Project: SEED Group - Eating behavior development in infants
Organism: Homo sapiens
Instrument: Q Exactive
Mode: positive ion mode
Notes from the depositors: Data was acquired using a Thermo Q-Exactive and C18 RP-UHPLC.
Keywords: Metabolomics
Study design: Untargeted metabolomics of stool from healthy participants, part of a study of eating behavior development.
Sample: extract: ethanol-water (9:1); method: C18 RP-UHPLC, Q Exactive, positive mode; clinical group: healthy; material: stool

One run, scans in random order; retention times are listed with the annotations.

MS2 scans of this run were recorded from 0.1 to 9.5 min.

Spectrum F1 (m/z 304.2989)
57.070 3 C4H9+
71.086 2 C5H11+
80.050 23 C5H6N+
81.053 1
85.101 1
304.299 100 C21H38N+ (precursor)
ID: [M]+ of C21H38N: Cetylpyridinium, CCCCCCCCCCCCCCCC[n+]1ccccc1, or an isomer much like it. Likely class: Pyridines and derivatives. It comes off at 7.9 min.
Candidates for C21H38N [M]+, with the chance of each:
- Cetylpyridinium, CCCCCCCCCCCCCCCC[n+]1ccccc1 (0.98)
- other (0.02)

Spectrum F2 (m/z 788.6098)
57.070 23 C4H9+
67.055 7 C5H7+
71.086 20 C5H11+
73.065 8 C4H9O+
81.070 13 C6H9+
85.101 20 C6H13+
87.044 17 C4H7O2+
89.060 100 C4H9O2+
95.086 10 C7H11+
97.101 8 C7H13+
117.091 9 C6H13O2+
133.086 52
177.112 15 C8H17O4+
447.345 7
ID: Likely formula C40H82O13 ([M+NH4]+, ion C40H86NO13+). Likely class: Organooxygen compounds. It comes off at 8.2 min.
Candidates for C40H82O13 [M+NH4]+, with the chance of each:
- CCCCCCCCCCCCCCCCOCCOCCOCCOCCOCCOCCOCCOCCOCCOCCOCCOCCO (0.30)
- other (0.70)

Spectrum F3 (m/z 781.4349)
67.055 68 C5H7+
79.054 55 C6H7+
81.070 88 C6H9+
87.044 49
89.060 100
91.054 44 C7H7+
93.070 65 C7H9+
95.086 76 C7H11+
107.085 44 C8H11+
109.101 41 C8H13+
119.086 45 C9H11+
121.101 46
131.086 50 C10H11+
133.086 56
ID: Level 3: related to the [M+H]+ ion of 3-Ara-28-Glc-Bayogenin, CC1(C)CCC2(C(=O)OC3OC(CO)C(O)C(O)C3O)CCC3(C)C(=CCC4C5(C)CC(O)C(OC6OCC(O)C(O)C6O)C(C)(CO)C5CCC43C)C2C1, with -H2 (-2.0157 Da). So [M+H]+ of C41H64O14. The link is tentative. It comes off at 8.0 min.

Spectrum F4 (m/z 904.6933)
57.070 22 C4H9+
69.070 4
71.086 23 C5H11+
73.065 12 C4H9O+
83.086 5 C6H11+
85.101 17 C6H13+
87.044 15 C4H7O2+
89.060 100 C4H9O2+
97.101 7 C7H13+
111.117 3
117.091 9 C6H13O2+
133.086 45
177.112 13 C8H17O4+
447.346 4
ID: Likely formula C46H94O15 ([M+NH4]+, ion C46H98NO15+). Likely class: Organooxygen compounds. It comes off at 8.8 min.
Candidates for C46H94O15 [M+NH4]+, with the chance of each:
- CCCCCCCCCCCCCCCCCCOCCOCCOCCOCCOCCOCCOCCOCCOCCOCCOCCOCCOCCOCCO (0.49)
- other (0.51)

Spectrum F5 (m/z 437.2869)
67.055 23 C5H7+
81.070 28 C6H9+
83.086 8 C6H11+
87.044 10 C4H7O2+
95.086 40 C7H11+
97.101 8 C7H13+
98.984 12
109.101 24 C8H13+
123.117 19 C9H15+
137.132 7 C10H17+
163.096 6 C7H15O4+
235.242 15 C17H31+
377.266 33 C21H38NaO4+ (loss of C2H4O2)
437.288 100 C23H42NaO6+ (precursor)
ID: Likely formula C23H42O6 ([M+Na]+, ion C23H42NaO6+). It comes off at 8.1 min.

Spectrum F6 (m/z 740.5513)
69.070 4 C5H9+
81.070 3
83.086 3
87.044 3
89.060 24 C4H9O2+
95.086 3
97.101 2
109.101 2
133.086 14
143.107 2
177.112 3
227.201 2
309.278 100 C20H37O2+
310.282 8
ID: Likely formula C38H74O12 ([M+NH4]+, ion C38H78NO12+). Likely class: Fatty Acyls. It comes off at 8.1 min.
Candidates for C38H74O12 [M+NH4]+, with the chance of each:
- CCCCCCCCC=CCCCCCCCC(=O)OCCOCCOCCOCCOCCOCCOCCOCCOCCOCCO (in silico) (0.22)
- other (0.78)

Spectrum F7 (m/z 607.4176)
59.049 7 C3H7O+
67.055 5 C5H7+
69.070 12 C5H9+
81.070 12 C6H9+
83.086 5 C6H11+
89.060 7
95.085 12 C7H11+
109.101 7 C8H13+
337.307 20 C20H42NaO2+
427.354 12 C27H48NaO2+
487.376 41
488.376 5
547.397 41 C31H56NaO6+ (loss of C2H4O2)
607.417 100 C33H60NaO8+ (precursor)
ID: Likely formula C33H60O8 ([M+Na]+, ion C33H60NaO8+). It comes off at 8.8 min.

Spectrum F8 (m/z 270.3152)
57.070 39 C4H9+
69.070 2 C5H9+
71.086 29 C5H11+
81.070 1
83.086 2 C6H11+
85.101 18 C6H13+
95.086 3
97.101 1
107.085 1
109.101 1
270.315 100 C18H40N+ (precursor)
ID: The ion is C18H40N+. Likely class: Organonitrogen compounds. It comes off at 8.1 min.

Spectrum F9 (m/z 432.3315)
69.070 62 C5H9+
81.070 72 C6H9+
83.086 95 C6H11+
89.060 23
95.086 98 C7H11+
97.101 100 C7H13+
109.101 74 C8H13+
111.117 58 C8H15+
123.117 54 C9H15+
125.133 31 C9H17+
137.133 37 C10H17+
151.148 31 C11H19+
165.164 25 C12H21+
235.242 46 C17H31+
ID: Likely formula C23H42O6 ([M+NH4]+, ion C23H46NO6+). It comes off at 7.6 min.

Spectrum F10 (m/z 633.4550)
57.070 4 C4H9+
67.055 3 C5H7+
69.034 3 C4H5O+
71.086 6 C5H11+
81.070 6 C6H9+
85.101 4 C6H13+
87.044 6 C4H7O2+
89.060 17 C4H9O2+
93.070 3 C7H9+
95.086 7 C7H11+
109.101 4 C8H13+
133.086 10
261.221 3 C18H29O+
633.456 100 C32H66NaO10+ (precursor)
ID: Likely formula C32H66O10 ([M+Na]+, ion C32H66NaO10+). Likely class: Organooxygen compounds. Another ion of the same compound would help confirm this. It comes off at 7.6 min.

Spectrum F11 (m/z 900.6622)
57.070 5 C4H9+
71.086 3
81.070 2
85.101 2
89.060 4
95.086 3
171.138 33 C10H19O2+
199.169 100 C12H23O2+
200.173 5
227.201 95 C14H27O2+
228.204 6
255.232 28 C16H31O2+
ID: Likely formula C46H90O15 ([M+NH4]+, ion C46H94NO15+). Likely class: Glycerolipids. It comes off at 8.9 min.
Candidates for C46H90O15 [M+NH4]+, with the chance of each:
- CCCCCCCCCCCC(=O)OCCOCCOCCOCCOCCOCCOCCOCCOCCOCCOCCOCCOC(=O)CCCCCCCCC (0.48)
- CCCCCCCCCCCCCC(=O)OCCOCCOCCOCCOCCOCCOCCOCCOCCOCCOCCOCCOC(=O)CCCCCCC (in silico) (0.08)
- other (0.44)

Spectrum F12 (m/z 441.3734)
81.070 69 C6H9+
93.070 39 C7H9+
95.086 100 C7H11+
107.085 58 C8H11+
109.101 73 C8H13+
119.085 43 C9H11+
121.101 80
123.117 43 C9H15+
133.101 39
135.117 63 C10H15+
147.117 56 C11H15+
149.133 42 C11H17+
161.132 39 C12H17+
203.180 39 C15H23+
ID: The ion is C30H49O2+. Likely class: Prenol lipids. It comes off at 8.3 min.

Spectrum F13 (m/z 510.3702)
57.070 5
71.086 6 C5H11+ from *CCC(C)C
81.070 8 C6H9+
95.086 10 C7H11+
103.039 8
109.101 10 C8H13+
135.117 9 C10H15+
142.027 100 C2H9NO4P+
142.939 11
147.117 13 C11H15+
149.133 5 C11H17+
161.133 12 C12H17+
175.148 6 C13H19+
369.352 20 C27H45+ from *C1CCC2(C)C(=CCC3C2CCC2(C)C(C(C)CCCC(C)C)CCC32)C1
ID: [M+H]+ of C29H52NO4P; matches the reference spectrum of CC(C)CCCC(C)C1CCC2C3CC=C4CC(OP(=O)(O)OCCN)CCC4(C)C3CCC12C. It comes off at 7.6 min.

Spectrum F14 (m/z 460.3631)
57.070 11 C4H9+
69.070 33 C5H9+
81.070 29 C6H9+
83.086 39 C6H11+
95.085 37 C7H11+
97.101 55 C7H13+
109.101 28 C8H13+
111.117 34 C8H15+
123.117 18 C9H15+
125.132 14 C9H17+
137.132 13 C10H17+
263.273 11 C19H35+
309.278 100 C20H37O2+
310.281 42
ID: Likely formula C25H46O6 ([M+NH4]+, ion C25H50NO6+). It comes off at 8.2 min.

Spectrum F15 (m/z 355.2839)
55.055 16 C4H7+
57.070 15 C4H9+
67.055 47 C5H7+
69.070 39 C5H9+
81.070 84 C6H9+
83.086 45 C6H11+
95.086 100 C7H11+
97.101 45 C7H13+
109.101 65 C8H13+
111.117 16 C8H15+
123.117 36 C9H15+
137.132 22 C10H17+
151.148 13 C11H19+
235.242 12 C17H31+
ID: The ion is C21H39O4+. It comes off at 7.9 min.

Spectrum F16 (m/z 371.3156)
55.055 7 C4H7+
57.070 20 C4H9+ from *CCCC
71.086 27 C5H11+
83.049 8 C5H7O+
101.060 62 C5H9O2+
111.044 76 C6H7O2+
129.055 100 C6H9O3+
130.058 2
147.065 74 C6H11O4+
ID: Di(2-ethylhexyl) adipate, C22H42O4, [M+H]+, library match (level 2). SMILES O(CC(CC)CCCC)C(=O)CCCCC(=O)OCC(CC)CCCC. Class: Lipids and lipid-like molecules > Fatty Acyls. It comes off at 8.8 min.

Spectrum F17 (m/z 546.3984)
67.055 42 C5H7+
81.070 88 C6H9+
83.086 27 C6H11+
95.085 100 C7H11+
97.101 32 C7H13+
109.101 81 C8H13+
121.101 50
123.117 47 C9H15+
135.117 35 C10H15+
137.132 31 C10H17+
149.133 28 C11H17+
163.148 25 C12H19+
177.164 21 C13H21+
289.288 73 C21H37+
ID: Likely formula C29H52O8 ([M+NH4]+, ion C29H56NO8+). Likely class: Carboxylic acids and derivatives. It comes off at 8.2 min.

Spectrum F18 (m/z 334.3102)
55.055 4 C4H7+
57.070 12 C4H9+
67.055 9 C5H7+
69.070 6 C5H9+
74.097 3 C4H12N+
81.034 3 C5H5O+
81.070 13 C6H9+
83.086 4 C6H11+
93.070 3 C7H9+
95.086 12 C7H11+
97.101 3 C7H13+
109.101 6 C8H13+
123.117 3 C9H15+
334.310 100 C22H40NO+ (precursor)
ID: The ion is C22H40NO+. Likely class: Fatty Acyls. It comes off at 8.3 min.

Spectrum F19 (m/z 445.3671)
57.070 6 C4H9+
69.070 21 C5H9+
81.070 7 C6H9+
83.086 13 C6H11+
95.086 6 C7H11+
97.101 8 C7H13+
149.096 9 C10H13O+
163.112 6 C11H15O+
165.091 100 C10H13O2+
177.091 7 C11H13O2+
191.107 8 C12H15O2+
203.107 7 C13H15O2+
205.122 14 C13H17O2+
427.357 11 C29H47O2+ (loss of H2O)
ID: The ion is C29H49O3+. Likely class: Prenol lipids. It comes off at 7.9 min.

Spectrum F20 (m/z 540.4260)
57.070 5 C4H9+
62.060 5 C2H8NO+
67.055 4
81.070 18 C6H9+
84.081 7 C5H10N+
89.060 5
95.086 7 C7H11+
102.091 33 C5H12NO+
123.117 39 C9H15+
283.263 54 C18H35O2+
340.321 100 C21H42NO2+
341.324 7
410.306 4
540.427 33 C31H58NO6+ (precursor)
ID: Likely formula C31H57NO6 ([M+H]+, ion C31H58NO6+). Likely class: Fatty Acyls. It comes off at 7.8 min.
Candidates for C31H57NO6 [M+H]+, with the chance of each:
- CCCCCCCCCCCCCCCC(=O)OCCN1C(C)(C)CC(OC(=O)CCC(=O)O)CC1(C)C (in silico) (0.23)
- other (0.77)

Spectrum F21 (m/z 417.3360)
69.070 12 C5H9+
107.085 4
115.075 4 C6H11O2+
121.101 4
125.096 10 C8H13O+
145.101 3 C11H13+
147.117 10 C11H15+
159.117 6 C12H15+
161.133 26 C12H17+
173.132 4 C13H17+
255.211 40 C19H27+
273.221 100 C19H29O+
274.224 9
417.336 17 C27H45O3+ (precursor)
ID: Tigogenin, C27H44O3, [M+H]+, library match (level 2). SMILES CC1CCC2(OC1)OC1CC3C4CCC5CC(O)CCC5(C)C4CCC3(C)C1C2C Isomers are not excluded. Class: Prenol lipids. It comes off at 8.4 min.

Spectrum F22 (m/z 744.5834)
57.070 21 C4H9+
69.070 4 C5H9+
71.086 23 C5H11+
73.065 10 C4H9O+
83.086 5 C6H11+
85.101 19 C6H13+
87.044 10 C4H7O2+
89.060 100 C4H9O2+
95.086 4
97.101 8 C7H13+
117.091 9 C6H13O2+
133.086 52
177.112 14 C8H17O4+
447.348 5
ID: Likely formula C38H78O12 ([M+NH4]+, ion C38H82NO12+). Likely class: Organooxygen compounds. It comes off at 8.3 min.
Candidates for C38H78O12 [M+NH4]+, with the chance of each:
- CCCCCCCCCCCCCCCCOCCOCCOCCOCCOCCOCCOCCOCCOCCOCCOCCO (0.44)
- other (0.56)

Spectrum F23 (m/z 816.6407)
57.070 21 C4H9+
71.086 23 C5H11+
73.065 9 C4H9O+
83.086 5 C6H11+
85.101 18 C6H13+
87.044 12 C4H7O2+
89.060 100 C4H9O2+
97.101 8 C7H13+
117.091 10 C6H13O2+
131.070 5 C6H11O3+
133.086 50
177.112 14 C8H17O4+
227.201 7 C14H27O2+
447.347 5 C28H47O4+
ID: Likely formula C42H86O13 ([M+NH4]+, ion C42H90NO13+). Likely class: Organooxygen compounds. It comes off at 8.8 min.
Candidates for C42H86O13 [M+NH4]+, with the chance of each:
- CCCCCCCCCCCCCCCCCCOCCOCCOCCOCCOCCOCCOCCOCCOCCOCCOCCOCCO (0.49)
- other (0.51)

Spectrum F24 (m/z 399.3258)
57.070 9 C4H9+
81.070 23 C6H9+
83.086 9 C6H11+
95.086 23 C7H11+
109.101 14 C8H13+
121.101 9
135.117 20 C10H15+
137.060 23 C8H9O2+
149.133 11 C11H17+
163.148 9 C12H19+
173.096 11 C12H13O+
247.242 14 C18H31+
275.237 9 C19H31O+
399.326 100 C27H43O2+ (precursor)
ID: The ion is C27H43O2+. Likely class: Steroids and steroid derivatives. It comes off at 8.7 min.

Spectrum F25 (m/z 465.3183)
57.070 3
59.050 3
69.070 3
71.086 3
83.011 3
95.085 3
103.039 3
227.201 6 C14H27O2+
255.232 100 C16H31O2+
256.235 35
345.277 11
405.298 46 C23H42NaO4+ (loss of C2H4O2)
406.300 4
465.318 85 C25H46NaO6+ (precursor)
ID: Likely formula C25H46O6 ([M+Na]+, ion C25H46NaO6+). It comes off at 8.1 min.

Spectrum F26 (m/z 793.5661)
57.070 29 C4H9+
59.050 32 C3H7O+
67.055 32 C5H7+
71.086 30 C5H11+
79.054 20 C6H7+
81.070 31 C6H9+
87.044 54 C4H7O2+
89.060 100 C4H9O2+
93.070 20 C7H9+
95.085 36 C7H11+
119.085 20 C9H11+
133.086 57
177.112 24 C8H17O4+
793.571 36 C40H82NaO13+ (precursor)
ID: Likely formula C40H82O13 ([M+Na]+, ion C40H82NaO13+). Likely class: Organooxygen compounds. Another ion of the same compound would help confirm this. It comes off at 8.2 min.

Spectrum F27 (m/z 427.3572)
69.070 42 C5H9+
81.070 54 C6H9+
95.085 83 C7H11+
107.086 45 C8H11+
109.101 100 C8H13+
111.080 44 C7H11O+
119.085 39 C9H11+
121.101 44
123.117 56 C9H15+
133.101 64
135.117 38 C10H15+
165.091 49 C10H13O2+
409.348 81 C29H45O+ (loss of H2O)
427.355 38 C29H47O2+ (precursor)
ID: The ion is C29H47O2+. It comes off at 8.4 min.

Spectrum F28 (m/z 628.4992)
57.070 25 C4H9+
71.086 26 C5H11+
73.065 9 C4H9O+
83.086 5 C6H11+
85.101 17 C6H13+
87.044 7 C4H7O2+
89.060 100 C4H9O2+
97.101 5 C7H13+
117.091 6 C6H13O2+
133.086 44
172.943 6
177.112 13 C8H17O4+
190.953 5
447.347 4
ID: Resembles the [M+NH4]+ spectrum of Polidocanol (CCCCCCCCCCCCOCCOCCOCCOCCOCCOCCOCCOCCOCCO, m/z 600.4681); the precursor differs by +C2H4. So [M+NH4]+ of C32H66O10. Most simply C2H4 more (chain two carbons longer, or two methyls), position undetermined. It comes off at 7.6 min.

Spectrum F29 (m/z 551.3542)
69.070 6 C5H9+
73.065 7 C4H9O+
81.070 7 C6H9+
89.060 5
95.086 9 C7H11+
109.101 7 C8H13+
142.026 11 C6H6O4+•
142.939 10
283.263 31 C18H35O2+
371.292 11 C23H40NaO2+
431.313 45 C25H44NaO4+
491.334 45 C27H48NaO6+ (loss of C2H4O2)
492.337 6
551.355 100 C29H52NaO8+ (precursor)
ID: Likely formula C29H52O8 ([M+Na]+, ion C29H52NaO8+). It comes off at 8.0 min.

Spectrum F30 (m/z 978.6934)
67.055 4
81.070 5 C6H9+
87.044 10 C4H7O2+
89.060 35 C4H9O2+
93.070 3
95.085 4 C7H11+
133.086 21
171.138 13 C10H19O2+
172.141 4
177.112 4
199.169 13 C12H23O2+
200.173 5
283.263 100 C18H35O2+
284.267 7
ID: Likely formula C48H96O18 ([M+NH4]+, ion C48H100NO18+). It comes off at 7.8 min.
Candidates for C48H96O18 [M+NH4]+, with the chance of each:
- CCCCCCCCCCCCCCCC(=O)OCCOCCOCCOCCOCCOCCOCCOCCOCCOCCOCCOCCOCCOCCOCCOCCO (in silico) (0.22)
- other (0.78)

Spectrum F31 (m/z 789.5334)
71.086 12 C5H11+
81.070 12 C6H9+
85.101 9 C6H13+
87.044 13 C4H7O2+
89.060 36 C4H9O2+
91.054 7 C7H7+
93.070 8 C7H9+
95.086 12 C7H11+
107.086 9 C8H11+
121.101 8
133.086 17
145.101 7 C11H13+
177.112 7 C8H17O4+
789.534 100 C40H78NaO13+ (precursor)
ID: Likely formula C40H78O13 ([M+Na]+, ion C40H78NaO13+). Another ion of the same compound would help confirm this. It comes off at 8.0 min.

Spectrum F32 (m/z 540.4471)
57.070 22 C4H9+
71.086 26 C5H11+
73.065 6 C4H9O+
83.086 4 C6H11+
85.101 18 C6H13+
87.044 4
89.060 100
97.101 5 C7H13+
117.091 5 C6H13O2+
133.086 49
177.112 13
285.279 4
327.201 5 C14H31O8+
523.422 5 C28H59O8+ (loss of NH3)
ID: Likely formula C28H58O8 ([M+NH4]+, ion C28H62NO8+). Likely class: Organooxygen compounds. It comes off at 7.7 min.
Candidates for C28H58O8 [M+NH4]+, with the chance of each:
- CCCCCCCCCCCCCCOCCOCCOCCOCCOCCOCCOCCO (0.48)
- other (0.52)

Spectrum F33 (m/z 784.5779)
67.055 2
69.070 4
81.070 3
83.086 3
87.044 3
89.060 27 C4H9O2+
95.085 3
97.101 2
109.101 2
133.086 16
177.112 3
309.278 100 C20H37O2+
310.281 9
353.305 2
ID: Likely formula C40H78O13 ([M+NH4]+, ion C40H82NO13+). It comes off at 8.0 min.
Candidates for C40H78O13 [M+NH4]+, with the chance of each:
- CCCCCCCCC=CCCCCCCCC(=O)OCCOCCOCCOCCOCCOCCOCCOCCOCCOCCOCCO (in silico) (0.20)
- other (0.80)
